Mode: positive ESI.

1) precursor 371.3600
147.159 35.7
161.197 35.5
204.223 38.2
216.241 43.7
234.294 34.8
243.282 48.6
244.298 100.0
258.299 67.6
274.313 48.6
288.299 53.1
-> No annotation. Observed at 29.3 min.

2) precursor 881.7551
575.503 2.7
577.519 13.7 "C37H69O4+"
578.523 3.0
579.535 3.0
597.486 3.5 "C37H66NaO4+"
599.501 14.0
600.506 3.2
603.535 9.6
625.517 11.6 "C39H70NaO4+"
881.756 100.0 "C55H102NaO6+ (precursor)"
-> Likely formula C55H102O6 ([M+Na]+, ion C55H102NaO6+). Likely class: Glycerolipids. Observed at 28.3 min.

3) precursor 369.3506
109.101 5.8 "C8H13+"
135.117 9.8 "C10H15+"
147.117 12.2 "C11H15+"
149.133 6.2 "C11H17+"
161.133 13.0 "C12H17+"
175.148 6.8 "C13H19+"
215.180 5.0 "C16H23+"
243.211 6.1 "C18H27+"
259.242 5.2 "C19H31+"
369.352 100.0 "C27H45+ (precursor)"
-> The ion is C27H45+. Likely class: Steroids and steroid derivatives. May be an in-source fragment. Observed at 29.3 min.

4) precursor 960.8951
95.085 35.8 "C7H11+"
311.295 36.1 "C20H39O2+"
575.504 43.1 "C37H67O4+"
603.535 74.3 "C39H71O4+"
604.539 39.9
661.614 100.0 "C43H81O4+"
662.618 58.2
663.630 54.5 "C43H83O4+"
664.634 33.1
687.629 33.3 "C45H83O4+"
-> Lipid: TG 58:2 (C61H114O6, [M+NH4]+). Sum composition; the individual chains are not resolved. Observed at 30.4 min.

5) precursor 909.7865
577.520 4.0 "C37H69O4+"
599.502 4.0
603.535 9.8 "C39H71O4+"
605.551 20.6 "C39H73O4+"
606.555 8.0
625.517 11.1 "C39H70NaO4+"
626.521 4.6
627.532 20.6
628.536 8.3
909.788 100.0 "C57H106NaO6+ (precursor)"
-> Likely formula C57H106O6 ([M+Na]+, ion C57H106NaO6+). Likely class: Glycerolipids. Observed at 28.7 min.

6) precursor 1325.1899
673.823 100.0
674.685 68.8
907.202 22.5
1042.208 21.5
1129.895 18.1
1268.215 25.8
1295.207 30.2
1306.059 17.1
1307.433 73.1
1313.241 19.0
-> Not annotated. Observed at 29.4 min.

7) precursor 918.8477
95.085 18.2 "C7H11+"
109.101 12.7 "C8H13+"
265.253 18.5 "C18H33O+"
591.535 14.0 "C38H71O4+"
603.535 35.4 "C39H71O4+"
605.550 19.7 "C39H73O4+"
617.551 20.7 "C40H73O4+"
619.566 100.0 "C40H75O4+"
620.570 23.3
631.566 12.2 "C41H75O4+"
-> Level 3: TG 55:2 | C58H108O6 | [M+NH4]+. Only the total of carbons and double bonds is known. Observed at 29.1 min.

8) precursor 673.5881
135.117 5.7 "C10H15+"
147.117 9.0 "C11H15+"
149.133 5.2 "C11H17+"
161.133 10.5 "C12H17+"
175.148 5.3 "C13H19+"
305.245 100.0 "C18H34NaO2+"
306.249 11.7
369.352 29.0 "C27H45+"
370.355 5.4
673.590 69.5 "C45H78NaO2+ (precursor)"
-> Likely formula C45H78O2 ([M+Na]+, ion C45H78NaO2+). Likely class: Steroids and steroid derivatives. Observed at 29.4 min.

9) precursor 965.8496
597.486 2.6 "C37H66NaO4+"
603.535 7.8 "C39H71O4+"
625.517 10.2 "C39H70NaO4+"
626.521 2.9
661.614 12.0 "C43H81O4+"
662.618 3.7
663.629 2.7 "C43H83O4+"
683.596 13.0
684.599 4.2
965.853 100.0 "C61H114NaO6+ (precursor)"
-> Best ion formula, uncertain: C61H114NaO6+. Observed at 30.4 min.

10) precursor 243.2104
95.085 4.0 "C7H11+"
109.101 4.1 "C8H13+"
121.101 3.5 "C9H13+"
133.101 5.7 "C10H13+"
135.117 8.9 "C10H15+"
147.117 12.0 "C11H15+ (C7H12 lost)"
149.132 4.8 "C11H17+ (C7H10 lost)"
161.132 10.0 "C12H17+ (C6H10 lost)"
187.148 6.0 "C14H19+ (C4H8 lost)"
243.211 100.0 "C18H27+ (precursor)"
-> The ion is C18H27+. Observed at 29.3 min.

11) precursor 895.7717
264.269 9.1
591.536 18.9 "C38H71O4+"
592.540 7.3
603.536 9.8 "C39H71O4+"
604.539 3.8
613.517 19.7
614.522 8.0
625.517 11.5 "C39H70NaO4+"
626.521 4.5
895.773 100.0 "C56H104NaO6+ (precursor)"
-> Likely formula C56H104O6 ([M+Na]+, ion C56H104NaO6+). Likely class: Glycerolipids. Observed at 28.4 min.

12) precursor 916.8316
95.085 24.7 "C7H11+"
97.101 15.7 "C7H13+"
109.101 18.9 "C8H13+"
121.101 17.8 "C9H13+"
135.117 16.4 "C10H15+"
265.252 24.5 "C18H33O+"
603.535 40.1 "C39H71O4+"
604.539 42.5
617.551 83.1 "C40H73O4+"
618.554 100.0
-> triacylglycerol; TG 55:3; C58H106O6; [M+NH4]+. Observed at 28.5 min.

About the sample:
Sample origin: Homo sapiens
Mass spectrometer: LTQ Velos ETD
Preparation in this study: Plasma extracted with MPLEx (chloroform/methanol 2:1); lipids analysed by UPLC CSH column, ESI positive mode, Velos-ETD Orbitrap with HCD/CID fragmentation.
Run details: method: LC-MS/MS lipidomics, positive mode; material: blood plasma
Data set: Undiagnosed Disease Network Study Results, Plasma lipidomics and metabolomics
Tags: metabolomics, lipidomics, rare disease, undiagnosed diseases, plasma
